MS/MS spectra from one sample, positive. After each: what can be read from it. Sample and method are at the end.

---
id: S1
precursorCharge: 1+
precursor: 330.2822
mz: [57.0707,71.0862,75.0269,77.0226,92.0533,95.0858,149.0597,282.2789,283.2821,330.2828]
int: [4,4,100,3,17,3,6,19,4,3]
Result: Ion C19H40NOS+, likely [M+H]+ of C19H39NOS; structure open. (p = 0.96). Retention time: 7.0 min.
Peak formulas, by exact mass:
  m/z 75.0269 C3H7S+
  m/z 92.0533 C3H10NS+
  m/z 282.2789 C18H36NO+
  m/z 330.2828 precursor

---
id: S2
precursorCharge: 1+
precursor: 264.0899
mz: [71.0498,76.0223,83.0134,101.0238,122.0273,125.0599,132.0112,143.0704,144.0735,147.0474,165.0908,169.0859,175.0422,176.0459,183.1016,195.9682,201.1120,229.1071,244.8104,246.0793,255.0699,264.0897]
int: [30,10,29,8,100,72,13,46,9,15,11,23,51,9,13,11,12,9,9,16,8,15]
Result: Ion C10H18NO5S+, likely [M+H]+ of C10H17NO5S; structure open. (p = 0.97). Retention time: 0.9 min.
Peak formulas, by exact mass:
  m/z 71.0498 C4H7O+
  m/z 76.0223 C2H6NS+
  m/z 83.0134 C4H3O2+
  m/z 101.0238 C4H5O3+
  m/z 122.0273 C3H8NO2S+
  m/z 125.0599 C7H9O2+
  m/z 132.0112 C4H6NO2S+
  m/z 143.0704 C7H11O3+
  m/z 147.0474 C6H11O2S+
  m/z 165.0908 C10H13O2+
  m/z 169.0859 C9H13O3+
  m/z 175.0422 C7H11O3S+
  m/z 183.1016 C10H15O3+
  m/z 201.1120 C10H17O4+
  m/z 246.0793 C10H16NO4S+
  m/z 264.0897 precursor

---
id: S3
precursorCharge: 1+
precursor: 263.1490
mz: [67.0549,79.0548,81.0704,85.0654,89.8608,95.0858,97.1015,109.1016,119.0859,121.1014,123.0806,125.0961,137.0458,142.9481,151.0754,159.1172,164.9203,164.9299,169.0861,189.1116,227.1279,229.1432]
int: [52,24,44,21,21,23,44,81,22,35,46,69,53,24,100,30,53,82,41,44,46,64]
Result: Ion C12H23O6+, likely [M+H]+ of C12H22O6; structure open. (p = 0.92). Retention time: 3.0 min.
Peak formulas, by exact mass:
  m/z 67.0549 C5H7+
  m/z 79.0548 C6H7+
  m/z 81.0704 C6H9+
  m/z 85.0654 C5H9O+
  m/z 95.0858 C7H11+
  m/z 97.1015 C7H13+
  m/z 109.1016 C8H13+
  m/z 119.0859 C9H11+
  m/z 121.1014 C9H13+
  m/z 123.0806 C8H11O+
  m/z 125.0961 C8H13O+
  m/z 137.0458 C4H9O5+
  m/z 151.0754 C9H11O2+
  m/z 169.0861 C9H13O3+
  m/z 189.1116 C9H17O4+
  m/z 227.1279 C12H19O4+

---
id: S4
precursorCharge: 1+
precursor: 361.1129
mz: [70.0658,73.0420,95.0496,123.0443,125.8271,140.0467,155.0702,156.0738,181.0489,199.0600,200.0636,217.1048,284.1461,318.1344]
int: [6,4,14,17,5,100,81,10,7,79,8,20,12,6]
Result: Ion C15H21O10+, likely [M+H]+ of C15H20O10; structure open. Likely class: Tannins. (p = 0.99). Retention time: 1.1 min.
Possible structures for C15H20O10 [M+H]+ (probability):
  Benzoic acid + 1O, 2MeO, O-Hex, COc1cc(C(=O)OC2OC(CO)C(O)C(O)C2O)cc(OC)c1O (0.29)
  Glucosyringic acid, COc1cc(C(=O)O)cc(OC)c1OC1OC(CO)C(O)C(O)C1O (0.13)
  none of these (0.58)
Peak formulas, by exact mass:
  m/z 95.0496 C6H7O+
  m/z 123.0443 C7H7O2+
  m/z 140.0467 C7H8O3+•
  m/z 155.0702 C8H11O3+
  m/z 199.0600 C9H11O5+

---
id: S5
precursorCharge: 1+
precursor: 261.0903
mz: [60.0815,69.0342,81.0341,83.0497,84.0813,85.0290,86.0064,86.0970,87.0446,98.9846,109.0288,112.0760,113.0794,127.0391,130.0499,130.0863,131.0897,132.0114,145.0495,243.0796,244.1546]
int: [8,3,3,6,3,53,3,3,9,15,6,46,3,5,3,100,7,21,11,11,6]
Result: Ion formula probably C10H17N2O4S+. (p = 0.70). Retention time: 0.4 min.
Peak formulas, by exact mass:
  m/z 60.0815 C3H10N+
  m/z 83.0497 C5H7O+
  m/z 85.0290 C4H5O2+
  m/z 87.0446 C4H7O2+
  m/z 109.0288 C6H5O2+
  m/z 112.0760 C6H10NO+
  m/z 127.0391 C6H7O3+
  m/z 130.0863 C6H12NO2+
  m/z 132.0114 C4H6NO2S+
  m/z 145.0495 C6H9O4+
  m/z 243.0796 C10H15N2O3S+

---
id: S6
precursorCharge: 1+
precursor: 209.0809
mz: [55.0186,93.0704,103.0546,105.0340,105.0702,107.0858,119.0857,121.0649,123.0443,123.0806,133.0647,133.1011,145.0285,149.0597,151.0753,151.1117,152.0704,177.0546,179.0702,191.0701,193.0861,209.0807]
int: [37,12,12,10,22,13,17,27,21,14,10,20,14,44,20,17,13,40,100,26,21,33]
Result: Ion formula C11H13O4+; adduct and structure open. (p = 1.00). Retention time: 3.0 min.
Peak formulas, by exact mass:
  m/z 55.0186 C3H3O+
  m/z 93.0704 C7H9+
  m/z 103.0546 C8H7+
  m/z 105.0340 C7H5O+
  m/z 105.0702 C8H9+
  m/z 107.0858 C8H11+
  m/z 119.0857 C9H11+
  m/z 121.0649 C8H9O+
  m/z 123.0443 C7H7O2+
  m/z 123.0806 C8H11O+
  m/z 133.0647 C9H9O+
  m/z 145.0285 C9H5O2+
  m/z 149.0597 C9H9O2+
  m/z 151.0753 C9H11O2+
  m/z 177.0546 C10H9O3+
  m/z 179.0702 C10H11O3+
  m/z 191.0701 C11H11O3+
  m/z 209.0807 precursor

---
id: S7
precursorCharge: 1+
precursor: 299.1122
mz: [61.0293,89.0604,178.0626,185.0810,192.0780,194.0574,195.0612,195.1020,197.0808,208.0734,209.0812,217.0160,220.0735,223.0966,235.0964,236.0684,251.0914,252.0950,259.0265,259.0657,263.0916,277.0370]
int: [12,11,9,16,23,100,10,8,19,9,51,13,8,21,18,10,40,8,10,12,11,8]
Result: Ion C14H19O7+, likely [M+H]+ of C14H18O7; structure open. (p = 0.79). Retention time: 2.2 min.
Peak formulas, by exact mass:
  m/z 61.0293 C2H5O2+
  m/z 89.0604 C4H9O2+
  m/z 185.0810 C9H13O4+
  m/z 192.0780 C11H12O3+•
  m/z 194.0574 C10H10O4+•
  m/z 195.1020 C11H15O3+
  m/z 197.0808 C10H13O4+
  m/z 209.0812 C11H13O4+
  m/z 223.0966 C12H15O4+
  m/z 235.0964 C13H15O4+
  m/z 251.0914 C13H15O5+
  m/z 263.0916 C14H15O5+

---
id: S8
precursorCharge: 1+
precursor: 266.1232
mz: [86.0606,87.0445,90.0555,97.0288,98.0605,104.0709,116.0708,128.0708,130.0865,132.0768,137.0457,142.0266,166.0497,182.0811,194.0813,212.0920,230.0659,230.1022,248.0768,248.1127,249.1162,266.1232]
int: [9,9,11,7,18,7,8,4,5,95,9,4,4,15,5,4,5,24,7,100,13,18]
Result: Ion C10H20NO7+, likely [M+H]+ of C10H19NO7; structure open. (p = 0.99). Retention time: 0.3 min.
Possible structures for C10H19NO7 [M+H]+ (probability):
  1-[(3-carboxypropyl)amino]-1-deoxy-fructofuranose, O=C(O)CCCNCC1(O)OC(CO)C(O)C1O (0.13)
  O=CC(NCCCC(=O)O)C(O)C(O)C(O)CO (in silico) (0.05)
  O=C(O)CCCNCC(=O)C(O)C(O)C(O)CO (0.04)
  none of these (0.78)
Peak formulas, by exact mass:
  m/z 86.0606 C4H8NO+
  m/z 87.0445 C4H7O2+
  m/z 90.0555 C3H8NO2+
  m/z 97.0288 C5H5O2+
  m/z 98.0605 C5H8NO+
  m/z 104.0709 C4H10NO2+
  m/z 116.0708 C5H10NO2+
  m/z 130.0865 C6H12NO2+
  m/z 137.0457 C4H9O5+
  m/z 182.0811 C9H12NO3+
  m/z 194.0813 C10H12NO3+
  m/z 212.0920 C10H14NO4+
  m/z 230.1022 C10H16NO5+
  m/z 248.1127 C10H18NO6+
  m/z 266.1232 precursor

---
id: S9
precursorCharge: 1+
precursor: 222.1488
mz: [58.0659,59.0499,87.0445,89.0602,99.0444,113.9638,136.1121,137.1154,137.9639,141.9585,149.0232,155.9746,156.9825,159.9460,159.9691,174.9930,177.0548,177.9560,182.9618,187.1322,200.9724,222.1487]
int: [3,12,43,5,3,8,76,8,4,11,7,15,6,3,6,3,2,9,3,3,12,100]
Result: Ion formula C13H20NO2+; adduct and structure open. (p = 0.91). Retention time: 2.1 min.
Peak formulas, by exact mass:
  m/z 59.0499 C3H7O+
  m/z 87.0445 C4H7O2+
  m/z 136.1121 C9H14N+
  m/z 222.1487 precursor

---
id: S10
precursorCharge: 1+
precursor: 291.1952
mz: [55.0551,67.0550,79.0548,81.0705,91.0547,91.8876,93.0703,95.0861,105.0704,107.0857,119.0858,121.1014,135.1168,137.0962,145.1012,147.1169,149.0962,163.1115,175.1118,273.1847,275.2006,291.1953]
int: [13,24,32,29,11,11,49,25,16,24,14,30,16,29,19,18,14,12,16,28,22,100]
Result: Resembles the [M+H]+ spectrum of FA 18:4 (m/z 277.2162); the precursor differs by +O -H2. Likely C18H26O3, observed as [M+H]+. The scaffold is a hypothesis. Retention time: 4.4 min.
Peak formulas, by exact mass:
  m/z 55.0551 C4H7+
  m/z 67.0550 C5H7+
  m/z 79.0548 C6H7+
  m/z 81.0705 C6H9+
  m/z 91.0547 C7H7+
  m/z 93.0703 C7H9+
  m/z 95.0861 C7H11+
  m/z 105.0704 C8H9+
  m/z 107.0857 C8H11+
  m/z 119.0858 C9H11+
  m/z 121.1014 C9H13+
  m/z 135.1168 C10H15+
  m/z 137.0962 C9H13O+
  m/z 145.1012 C11H13+
  m/z 147.1169 C11H15+
  m/z 149.0962 C10H13O+
  m/z 163.1115 C11H15O+
  m/z 175.1118 C12H15O+
  m/z 273.1847 C18H25O2+
  m/z 291.1953 precursor

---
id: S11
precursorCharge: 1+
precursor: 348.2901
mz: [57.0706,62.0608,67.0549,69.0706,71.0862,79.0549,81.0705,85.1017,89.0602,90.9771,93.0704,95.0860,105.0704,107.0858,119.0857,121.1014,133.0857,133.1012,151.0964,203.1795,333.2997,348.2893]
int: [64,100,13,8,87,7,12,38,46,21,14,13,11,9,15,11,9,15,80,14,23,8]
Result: Fragments are those of a N-acylethanolamine. Mass fits NAE 20:4, C22H37NO2, as [M+H]+. Retention time: 5.9 min.
Peak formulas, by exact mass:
  m/z 57.0706 C4H9+
  m/z 62.0608 C2H8NO+
  m/z 67.0549 C5H7+
  m/z 69.0706 C5H9+
  m/z 71.0862 C5H11+
  m/z 79.0549 C6H7+
  m/z 81.0705 C6H9+
  m/z 85.1017 C6H13+
  m/z 93.0704 C7H9+
  m/z 95.0860 C7H11+
  m/z 105.0704 C8H9+
  m/z 107.0858 C8H11+
  m/z 119.0857 C9H11+
  m/z 121.1014 C9H13+
  m/z 133.1012 C10H13+
  m/z 203.1795 C15H23+
  m/z 348.2893 precursor

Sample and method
Source: Homo sapiens
MS platform: Q Exactive
Study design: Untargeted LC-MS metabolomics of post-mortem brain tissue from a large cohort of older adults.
Material: brain tissue
Title: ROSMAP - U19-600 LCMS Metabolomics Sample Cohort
